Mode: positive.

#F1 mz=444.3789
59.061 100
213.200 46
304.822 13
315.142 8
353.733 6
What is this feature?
Not annotated. It comes off at 14.2 min.

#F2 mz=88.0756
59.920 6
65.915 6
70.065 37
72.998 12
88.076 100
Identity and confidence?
Likely formula C4H9NO ([M+H]+, ion C4H10NO+). Estimated probability 0.98. It comes off at 14.2 min.
Fragment ions: 70.065: C4H8N+; 88.076: C4H10NO+ (precursor)
Possible structures for C4H9NO [M+H]+ (probability): 2-(1-Aziridinyl)ethanol, OCCN1CC1 0.26; 2-aminobut-3-en-2-ol, C=CC(C)(N)O 0.06; (1-methylaziridin-2-yl)methanol, CN1CC1CO 0.04; something else 0.64

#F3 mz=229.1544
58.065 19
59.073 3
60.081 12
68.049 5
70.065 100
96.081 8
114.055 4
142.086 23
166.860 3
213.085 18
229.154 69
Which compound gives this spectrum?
The ion is C11H21N2O3+. Estimated probability 0.99. It comes off at 14.3 min.
Fragment ions: 58.065: C3H8N+; 60.081: C3H10N+; 68.049: C4H6N+; 70.065: C4H8N+; 96.081: C6H10N+; 142.086: C7H12NO2+; 229.154: C11H21N2O3+ (precursor)
Possible structures for C11H20N2O3 [M]+ (probability): Tmap, CC(C(=O)N1CCCC1C(=O)[O-])[N+](C)(C)C 0.30; something else 0.70

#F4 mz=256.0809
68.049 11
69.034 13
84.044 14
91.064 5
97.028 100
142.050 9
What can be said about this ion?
Ion formula probably C11H14NO6+. Estimated probability 0.85. It comes off at 14.4 min.
Fragment ions: 68.049: C4H6N+; 69.034: C4H5O+; 84.044: C4H6NO+; 97.028: C5H5O2+; 142.050: C6H8NO3+
Possible structures for C11H13NO6 [M+H]+ (probability): CC1(C)OC2OC3CN4C(=O)C(=O)C4OC3C2O1 0.12; COC(=O)C(=CC(=O)O)CCN1C(=O)CCC1=O 0.05; O=C(ON1C(=O)CCC1=O)C1CCC12OCCO2 0.04; something else 0.79

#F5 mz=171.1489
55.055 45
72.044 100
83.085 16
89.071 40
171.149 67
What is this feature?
Likely formula C9H18N2O ([M+H]+, ion C9H19N2O+). Estimated probability 0.98. It comes off at 14.5 min.
Fragment ions: 55.055: C4H7+; 72.044: C3H6NO+; 83.085: C6H11+; 89.071: C3H9N2O+; 171.149: C9H19N2O+ (precursor)
Possible structures for C9H18N2O [M+H]+ (probability): 3-Cyclohexyl-1,1-dimethylurea, CN(C)C(=O)NC1CCCCC1 0.26; something else 0.74

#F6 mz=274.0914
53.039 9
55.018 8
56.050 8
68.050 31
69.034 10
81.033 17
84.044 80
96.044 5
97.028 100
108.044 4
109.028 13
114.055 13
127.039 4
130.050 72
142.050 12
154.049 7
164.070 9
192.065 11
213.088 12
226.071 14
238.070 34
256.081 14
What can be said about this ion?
The ion is C11H16NO7+. Likely class: Carboxylic acids and derivatives. Estimated probability 0.99. It comes off at 14.6 min.
Fragment ions: 53.039: C4H5+; 55.018: C3H3O+; 56.050: C3H6N+; 68.050: C4H6N+; 69.034: C4H5O+; 81.033: C5H5O+; 84.044: C4H6NO+; 96.044: C5H6NO+; 97.028: C5H5O2+; 108.044: C6H6NO+; 109.028: C6H5O2+; 114.055: C5H8NO2+; 127.039: C6H7O3+; 130.050: C5H8NO3+; 142.050: C6H8NO3+; 154.049: C7H8NO3+; 164.070: C9H10NO2+; 192.065: C10H10NO3+; 226.071: C10H12NO5+; 238.070: C11H12NO5+; 256.081: C11H14NO6+
Possible structures for C11H17NO8 [M+H-H2O]+ (probability): N-Fructosyl pyroglutamate, O=C(O)C1CCC(=O)N1CC1(O)OC(CO)C(O)C1O 0.12; O=C(O)C1CCC(=O)N1CC1(O)OCC(O)C(O)C1O 0.07; O=C(CN1C(=O)CCC1C(=O)O)C(O)C(O)C(O)CO 0.04; something else 0.77

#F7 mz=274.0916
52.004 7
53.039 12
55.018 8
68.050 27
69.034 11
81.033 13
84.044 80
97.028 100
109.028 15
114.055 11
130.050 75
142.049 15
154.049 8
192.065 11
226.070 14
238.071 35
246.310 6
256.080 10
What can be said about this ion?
The ion is C11H16NO7+. Likely class: Carboxylic acids and derivatives. Estimated probability 0.99. It comes off at 14.7 min.
Fragment ions: 53.039: C4H5+; 55.018: C3H3O+; 68.050: C4H6N+; 69.034: C4H5O+; 81.033: C5H5O+; 84.044: C4H6NO+; 97.028: C5H5O2+; 109.028: C6H5O2+; 114.055: C5H8NO2+; 130.050: C5H8NO3+; 142.049: C6H8NO3+; 192.065: C10H10NO3+; 226.070: C10H12NO5+; 238.071: C11H12NO5+
Possible structures for C11H17NO8 [M+H-H2O]+ (probability): N-Fructosyl pyroglutamate, O=C(O)C1CCC(=O)N1CC1(O)OC(CO)C(O)C1O 0.12; O=C(O)C1CCC(=O)N1CC1(O)OCC(O)C(O)C1O 0.07; O=C(CN1C(=O)CCC1C(=O)O)C(O)C(O)C(O)CO 0.04; something else 0.77

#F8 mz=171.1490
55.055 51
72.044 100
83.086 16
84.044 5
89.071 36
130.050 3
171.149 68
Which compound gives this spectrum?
Likely formula C9H18N2O ([M+H]+, ion C9H19N2O+). Estimated probability 0.82. It comes off at 14.9 min.
Fragment ions: 55.055: C4H7+; 72.044: C3H6NO+; 83.086: C6H11+; 84.044: C4H6NO+; 89.071: C3H9N2O+; 171.149: C9H19N2O+ (precursor)
Possible structures for C9H18N2O [M+H]+ (probability): 3-Cyclohexyl-1,1-dimethylurea, CN(C)C(=O)NC1CCCCC1 0.29; N,N,4,4,6-pentamethyl-5,6-dihydro-1,3-oxazin-2-amine, CC1CC(C)(C)N=C(N(C)C)O1 0.10; something else 0.61

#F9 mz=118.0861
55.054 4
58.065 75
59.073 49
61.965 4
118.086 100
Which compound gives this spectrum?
The ion is C5H12NO2+. Likely class: Carboxylic acids and derivatives. Estimated probability 1.00. It comes off at 14.9 min.
Fragment ions: 55.054: C4H7+; 58.065: C3H8N+; 118.086: C5H12NO2+ (precursor)

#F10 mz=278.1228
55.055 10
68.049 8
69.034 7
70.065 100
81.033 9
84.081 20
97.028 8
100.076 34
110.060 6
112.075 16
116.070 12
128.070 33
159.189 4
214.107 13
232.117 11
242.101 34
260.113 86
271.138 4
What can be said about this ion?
Likely formula C11H19NO7 ([M+H]+, ion C11H20NO7+). Likely class: Carboxylic acids and derivatives. Estimated probability 1.00. It comes off at 15.0 min.
Fragment ions: 55.055: C4H7+; 68.049: C4H6N+; 69.034: C4H5O+; 70.065: C4H8N+; 81.033: C5H5O+; 84.081: C5H10N+; 97.028: C5H5O2+; 100.076: C5H10NO+; 110.060: C6H8NO+; 112.075: C6H10NO+; 116.070: C5H10NO2+; 128.070: C6H10NO2+; 214.107: C10H16NO4+; 232.117: C10H18NO5+; 260.113: C11H18NO6+
Possible structures for C11H19NO7 [M+H]+ (probability): O=C(CN1CCCC1C(=O)O)C(O)C(O)C(O)CO 0.16; N-(1-Deoxy-1-fructosyl)proline, O=C(O)C1CCCN1CC1(O)OC(CO)C(O)C1O 0.15; O=C(O)C1CCCN1CC1(O)OCC(O)C(O)C1O 0.09; something else 0.60

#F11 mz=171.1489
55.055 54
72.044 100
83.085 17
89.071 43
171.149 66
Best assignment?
Likely formula C9H18N2O ([M+H]+, ion C9H19N2O+). Estimated probability 0.98. It comes off at 15.1 min.
Fragment ions: 55.055: C4H7+; 72.044: C3H6NO+; 83.085: C6H11+; 89.071: C3H9N2O+; 171.149: C9H19N2O+ (precursor)
Possible structures for C9H18N2O [M+H]+ (probability): 3-Cyclohexyl-1,1-dimethylurea, CN(C)C(=O)NC1CCCCC1 0.26; something else 0.74

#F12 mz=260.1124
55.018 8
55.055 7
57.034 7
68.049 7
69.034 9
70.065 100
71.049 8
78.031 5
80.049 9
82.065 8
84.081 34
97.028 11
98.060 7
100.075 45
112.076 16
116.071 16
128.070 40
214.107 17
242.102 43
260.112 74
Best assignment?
The ion is C11H18NO6+. Estimated probability 1.00. It comes off at 15.1 min.
Fragment ions: 55.018: C3H3O+; 55.055: C4H7+; 57.034: C3H5O+; 68.049: C4H6N+; 69.034: C4H5O+; 70.065: C4H8N+; 71.049: C4H7O+; 80.049: C5H6N+; 82.065: C5H8N+; 84.081: C5H10N+; 97.028: C5H5O2+; 98.060: C5H8NO+; 100.075: C5H10NO+; 112.076: C6H10NO+; 116.071: C5H10NO2+; 128.070: C6H10NO2+; 214.107: C10H16NO4+; 242.102: C11H16NO5+; 260.112: C11H18NO6+ (precursor)

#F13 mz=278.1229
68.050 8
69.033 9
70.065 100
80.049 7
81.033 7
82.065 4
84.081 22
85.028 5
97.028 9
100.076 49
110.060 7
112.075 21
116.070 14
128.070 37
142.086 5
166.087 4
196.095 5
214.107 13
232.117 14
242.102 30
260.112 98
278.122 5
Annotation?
Likely formula C11H19NO7 ([M+H]+, ion C11H20NO7+). Likely class: Carboxylic acids and derivatives. Estimated probability 1.00. It comes off at 15.1 min.
Fragment ions: 68.050: C4H6N+; 69.033: C4H5O+; 70.065: C4H8N+; 80.049: C5H6N+; 81.033: C5H5O+; 82.065: C5H8N+; 84.081: C5H10N+; 85.028: C4H5O2+; 97.028: C5H5O2+; 100.076: C5H10NO+; 110.060: C6H8NO+; 112.075: C6H10NO+; 116.070: C5H10NO2+; 128.070: C6H10NO2+; 142.086: C7H12NO2+; 166.087: C9H12NO2+; 214.107: C10H16NO4+; 232.117: C10H18NO5+; 242.102: C11H16NO5+; 260.112: C11H18NO6+; 278.122: C11H20NO7+ (precursor)
Possible structures for C11H19NO7 [M+H]+ (probability): O=C(CN1CCCC1C(=O)O)C(O)C(O)C(O)CO 0.16; N-(1-Deoxy-1-fructosyl)proline, O=C(O)C1CCCN1CC1(O)OC(CO)C(O)C1O 0.15; O=C(O)C1CCCN1CC1(O)OCC(O)C(O)C1O 0.09; something else 0.60

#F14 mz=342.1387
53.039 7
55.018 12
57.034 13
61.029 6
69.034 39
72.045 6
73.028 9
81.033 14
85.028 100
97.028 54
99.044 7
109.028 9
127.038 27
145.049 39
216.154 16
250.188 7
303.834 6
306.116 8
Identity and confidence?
Likely formula C12H20O10 ([M+NH4]+, ion C12H24NO10+). Estimated probability 0.91. It comes off at 15.1 min.
Fragment ions: 53.039: C4H5+; 55.018: C3H3O+; 57.034: C3H5O+; 61.029: C2H5O2+; 69.034: C4H5O+; 73.028: C3H5O2+; 81.033: C5H5O+; 85.028: C4H5O2+; 97.028: C5H5O2+; 99.044: C5H7O2+; 109.028: C6H5O2+; 127.038: C6H7O3+; 145.049: C6H9O4+
Possible structures for C12H20O10 [M+NH4]+ (probability): bis-fructose 2',1:2,1'-dianhydride, OCC1OC2(COC3(CO2)OC(CO)C(O)C3O)C(O)C1O 0.11; OCC1OC(O)C(O)C(O)C1OC1OC2COC(C2O)C1O 0.10; OCC1OC2OCC3(OCC(O)C(O)C3O)OC2C(O)C1O 0.10; OCC1OC2OC3C(OC(CO)C(O)C3O)OC2C(O)C1O 0.10; OCC1OC2OCC3(OC(CO)C(O)C3O)OC2C(O)C1O 0.09; something else 0.50

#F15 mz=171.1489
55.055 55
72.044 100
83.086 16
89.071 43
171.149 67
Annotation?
Likely formula C9H18N2O ([M+H]+, ion C9H19N2O+). Estimated probability 0.98. It comes off at 15.2 min.
Fragment ions: 55.055: C4H7+; 72.044: C3H6NO+; 83.086: C6H11+; 89.071: C3H9N2O+; 171.149: C9H19N2O+ (precursor)
Possible structures for C9H18N2O [M+H]+ (probability): 3-Cyclohexyl-1,1-dimethylurea, CN(C)C(=O)NC1CCCCC1 0.26; something else 0.74

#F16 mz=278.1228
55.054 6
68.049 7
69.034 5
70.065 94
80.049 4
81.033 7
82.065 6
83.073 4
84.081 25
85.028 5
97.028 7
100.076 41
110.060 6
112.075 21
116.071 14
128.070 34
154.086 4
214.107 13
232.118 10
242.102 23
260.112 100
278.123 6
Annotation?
Likely formula C11H19NO7 ([M+H]+, ion C11H20NO7+). Estimated probability 1.00. It comes off at 15.3 min.
Fragment ions: 55.054: C4H7+; 68.049: C4H6N+; 69.034: C4H5O+; 70.065: C4H8N+; 81.033: C5H5O+; 82.065: C5H8N+; 84.081: C5H10N+; 85.028: C4H5O2+; 97.028: C5H5O2+; 100.076: C5H10NO+; 110.060: C6H8NO+; 112.075: C6H10NO+; 116.071: C5H10NO2+; 128.070: C6H10NO2+; 214.107: C10H16NO4+; 232.118: C10H18NO5+; 242.102: C11H16NO5+; 260.112: C11H18NO6+; 278.123: C11H20NO7+ (precursor)
Possible structures for C11H19NO7 [M+H]+ (probability): O=C(CN1CCCC1C(=O)O)C(O)C(O)C(O)CO 0.16; N-(1-Deoxy-1-fructosyl)proline, O=C(O)C1CCCN1CC1(O)OC(CO)C(O)C1O 0.15; O=C(O)C1CCCN1CC1(O)OCC(O)C(O)C1O 0.09; something else 0.60

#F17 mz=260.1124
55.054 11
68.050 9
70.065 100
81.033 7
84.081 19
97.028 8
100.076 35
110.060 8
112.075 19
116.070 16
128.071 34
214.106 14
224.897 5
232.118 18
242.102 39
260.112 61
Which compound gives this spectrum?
The ion is C11H18NO6+. Likely class: Carboxylic acids and derivatives. Estimated probability 1.00. It comes off at 15.4 min.
Fragment ions: 55.054: C4H7+; 68.050: C4H6N+; 70.065: C4H8N+; 81.033: C5H5O+; 84.081: C5H10N+; 97.028: C5H5O2+; 100.076: C5H10NO+; 110.060: C6H8NO+; 112.075: C6H10NO+; 116.070: C5H10NO2+; 128.071: C6H10NO2+; 232.118: C10H18NO5+; 242.102: C11H16NO5+; 260.112: C11H18NO6+ (precursor)

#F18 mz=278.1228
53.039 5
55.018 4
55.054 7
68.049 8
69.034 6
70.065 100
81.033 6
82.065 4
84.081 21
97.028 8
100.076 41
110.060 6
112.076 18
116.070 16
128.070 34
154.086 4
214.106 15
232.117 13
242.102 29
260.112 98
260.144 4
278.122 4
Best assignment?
Likely formula C11H19NO7 ([M+H]+, ion C11H20NO7+). Estimated probability 1.00. It comes off at 15.4 min.
Fragment ions: 53.039: C4H5+; 55.054: C4H7+; 68.049: C4H6N+; 69.034: C4H5O+; 70.065: C4H8N+; 81.033: C5H5O+; 84.081: C5H10N+; 97.028: C5H5O2+; 100.076: C5H10NO+; 110.060: C6H8NO+; 112.076: C6H10NO+; 116.070: C5H10NO2+; 128.070: C6H10NO2+; 154.086: C8H12NO2+; 232.117: C10H18NO5+; 242.102: C11H16NO5+; 260.112: C11H18NO6+; 278.122: C11H20NO7+ (precursor)
Possible structures for C11H19NO7 [M+H]+ (probability): O=C(CN1CCCC1C(=O)O)C(O)C(O)C(O)CO 0.16; N-(1-Deoxy-1-fructosyl)proline, O=C(O)C1CCCN1CC1(O)OC(CO)C(O)C1O 0.15; O=C(O)C1CCCN1CC1(O)OCC(O)C(O)C1O 0.09; something else 0.60

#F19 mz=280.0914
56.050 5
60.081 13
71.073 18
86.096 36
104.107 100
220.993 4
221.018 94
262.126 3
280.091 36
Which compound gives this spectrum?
Neutral formula C8H20NO6P ([M+Na]+); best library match Glycero-3-phosphocholine, SMILES C[N+](C)(C)CCOP(=O)([O-])OCC(O)CO. (Lipids and lipid-like molecules / Glycerophospholipids). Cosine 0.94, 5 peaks. It comes off at 15.6 min.
Fragment ions: 60.081: C3H10N+ protonated trimethylamine; 86.096: C5H12N+; 104.107: C5H14NO+ choline; 221.018: C5H11NaO6P+ from *CCOP(=O)([O-])OCC(O)CO; 280.091: C8H20NNaO6P+ (precursor)

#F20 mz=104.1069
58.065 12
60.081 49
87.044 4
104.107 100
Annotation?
The ion is C5H14NO+. May be an in-source fragment. Estimated probability 1.00. It comes off at 15.6 min.
Fragment ions: 58.065: C3H8N+; 60.081: C3H10N+; 104.107: C5H14NO+ (precursor)

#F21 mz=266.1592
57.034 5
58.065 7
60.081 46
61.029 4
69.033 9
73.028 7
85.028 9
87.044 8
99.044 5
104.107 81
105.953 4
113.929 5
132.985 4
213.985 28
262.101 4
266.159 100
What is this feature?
Likely formula C11H24NO6 ([M]+, ion C11H24NO6+). Likely class: Organooxygen compounds. Estimated probability 0.93. It comes off at 15.6 min.
Fragment ions: 57.034: C3H5O+; 58.065: C3H8N+; 60.081: C3H10N+; 61.029: C2H5O2+; 69.033: C4H5O+; 73.028: C3H5O2+; 85.028: C4H5O2+; 87.044: C4H7O2+; 99.044: C5H7O2+; 104.107: C5H14NO+; 266.159: C11H24NO6+ (precursor)
Possible structures for C11H24NO6 [M]+ (probability): C[N+](C)(C)CCOC1OC(CO)C(O)C(O)C1O 0.49; C[N+](C)(C)CCOC1(CO)OC(CO)C(O)C1O (in silico) 0.05; something else 0.46

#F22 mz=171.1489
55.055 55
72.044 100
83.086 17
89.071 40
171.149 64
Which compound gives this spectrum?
Likely formula C9H18N2O ([M+H]+, ion C9H19N2O+). Estimated probability 0.98. It comes off at 15.7 min.
Fragment ions: 55.055: C4H7+; 72.044: C3H6NO+; 83.086: C6H11+; 89.071: C3H9N2O+; 171.149: C9H19N2O+ (precursor)
Possible structures for C9H18N2O [M+H]+ (probability): 3-Cyclohexyl-1,1-dimethylurea, CN(C)C(=O)NC1CCCCC1 0.26; something else 0.74

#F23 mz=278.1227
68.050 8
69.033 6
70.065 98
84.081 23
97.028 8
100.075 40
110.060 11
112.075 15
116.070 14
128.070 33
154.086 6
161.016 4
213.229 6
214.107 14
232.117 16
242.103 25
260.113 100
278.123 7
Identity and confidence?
Likely formula C11H19NO7 ([M+H]+, ion C11H20NO7+). Likely class: Carboxylic acids and derivatives. Estimated probability 1.00. It comes off at 15.7 min.
Fragment ions: 68.050: C4H6N+; 69.033: C4H5O+; 70.065: C4H8N+; 84.081: C5H10N+; 97.028: C5H5O2+; 100.075: C5H10NO+; 110.060: C6H8NO+; 112.075: C6H10NO+; 116.070: C5H10NO2+; 128.070: C6H10NO2+; 154.086: C8H12NO2+; 214.107: C10H16NO4+; 260.113: C11H18NO6+; 278.123: C11H20NO7+ (precursor)
Possible structures for C11H19NO7 [M+H]+ (probability): O=C(CN1CCCC1C(=O)O)C(O)C(O)C(O)CO 0.16; N-(1-Deoxy-1-fructosyl)proline, O=C(O)C1CCCN1CC1(O)OC(CO)C(O)C1O 0.15; O=C(O)C1CCCN1CC1(O)OCC(O)C(O)C1O 0.09; something else 0.60

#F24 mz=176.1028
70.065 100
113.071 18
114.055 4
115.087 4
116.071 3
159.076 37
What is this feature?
Putatively Citrulline (C6H13N3O3, [M+H]+): N=C(O)NCCCC(N)C(=O)O A positional isomer or stereoisomer could give the same spectrum. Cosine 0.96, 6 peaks. It comes off at 15.8 min.
Fragment ions: 70.065: C4H8N+; 113.071: C5H9N2O+; 114.055: C5H8NO2+; 115.087: C5H11N2O+; 116.071: C5H10NO2+ from *CCCC(N)C(=O)O; 159.076: C6H11N2O3+

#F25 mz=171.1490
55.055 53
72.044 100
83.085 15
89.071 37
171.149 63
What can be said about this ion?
Likely formula C9H18N2O ([M+H]+, ion C9H19N2O+). Estimated probability 0.98. It comes off at 15.8 min.
Fragment ions: 55.055: C4H7+; 72.044: C3H6NO+; 83.085: C6H11+; 89.071: C3H9N2O+; 171.149: C9H19N2O+ (precursor)
Possible structures for C9H18N2O [M+H]+ (probability): 3-Cyclohexyl-1,1-dimethylurea, CN(C)C(=O)NC1CCCCC1 0.26; something else 0.74

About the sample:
Acquired on: Q Exactive
Sample metadata: method: positive mode, MS2; run type: pooled QC
Project: "BeerOmics" Cold Spring Harbor metabolomics course
